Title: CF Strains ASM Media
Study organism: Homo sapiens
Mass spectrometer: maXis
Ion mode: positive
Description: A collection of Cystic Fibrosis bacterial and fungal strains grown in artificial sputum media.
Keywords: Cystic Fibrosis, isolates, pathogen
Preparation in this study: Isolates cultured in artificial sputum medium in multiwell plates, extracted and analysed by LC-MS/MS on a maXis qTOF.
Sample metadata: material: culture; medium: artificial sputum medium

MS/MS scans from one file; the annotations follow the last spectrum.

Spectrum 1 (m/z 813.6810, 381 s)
# LARGE (25-100%)
184.0742
# MEDIUM (5-25%)
104.1094; 121.0330; 123.1172 [C9H15+]; 140.8677; 158.9099; 185.0747; 187.1492 [C14H19+]; 274.8159; 331.1900; 335.2249; 366.1323; 367.1371; 435.2723; 477.0417; 488.0541; 552.5074; 572.1824; 679.1501; 700.9661; 764.3447; 774.9936
Spectrum 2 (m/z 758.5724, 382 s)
# LARGE (25-100%)
184.0746
# MEDIUM (5-25%)
131.1194; 185.0882; 186.0793; 202.0992; 214.1218; 219.0775 [C9H16O4P+]; 247.0756 [C17H11O2+]; 247.1475; 282.9586; 356.9441; 380.9108; 415.2206; 421.7145; 459.2365; 492.9627; 510.7927; 522.2767; 652.4387; 701.0291; 701.3185; 720.0350
Spectrum 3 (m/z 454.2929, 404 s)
# LARGE (25-100%)
313.2766; 314.2773
# MEDIUM (5-25%)
98.9817; 123.1195; 155.0108 [C3H8O5P+]; 157.1034; 167.9171; 178.1318; 180.9684; 203.1434 [C14H19O+]; 213.0384; 220.1382; 221.2278 [C16H29+]; 239.2312; 257.2476 [C16H33O2+]; 264.2752; 269.0990; 273.8677; 275.2676; 282.2790 [C18H36NO+]; 369.2046 [C16H34O7P+]; 449.1923
Spectrum 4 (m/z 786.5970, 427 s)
# LARGE (25-100%)
184.0752 [C12H10NO+]
# MEDIUM (5-25%)
86.0977 [C5H12N+]; 167.0297; 183.9381; 185.0805; 186.0794; 197.0447 [C9H9O5+]; 204.0823 [C15H10N+]; 204.1078; 333.1138; 371.2164; 395.8832; 432.2090; 435.2103; 499.7477; 517.1851; 682.6569; 689.6133 [C44H81O5+]; 689.6551; 745.0591; 783.5817; 786.6043 [C44H85NO8P+ (precursor)]
Spectrum 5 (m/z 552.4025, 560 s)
# LARGE (25-100%)
264.2694 [C18H34N+]; 411.3844 [C26H51O3+]; 550.6304
# MEDIUM (5-25%)
85.1028; 93.0689 [C7H9+]; 96.0871; 119.9573; 155.0076; 161.1353; 163.1501; 171.1056; 201.1115 [C10H17O4+]; 217.2134; 252.2654; 265.2750; 279.1750 [C20H23O+]; 380.3926; 411.4754; 412.3839; 435.3016 [C26H44O3P+]; 486.2774; 550.0994

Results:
1 (813.6810): sphingomyelin; SM 42:2;O2; C47H93N2O6P; [M+H]+.
2 (758.5724): [M+H]+ of PC 34:2, C42H80NO8P (rule-based lipid annotation).
3 (454.2929): Level 3: LPE 16:0 | C21H44NO7P | [M+H]+.
4 (786.5970): Level 3: PC 36:2 | C44H84NO8P | [M+H]+. Sum composition; the individual chains are not resolved.
5 (552.4025): Lipid: LPE 23:0 (C28H58NO7P, [M+H]+). The spectrum gives chain length, not branching or attachment site.
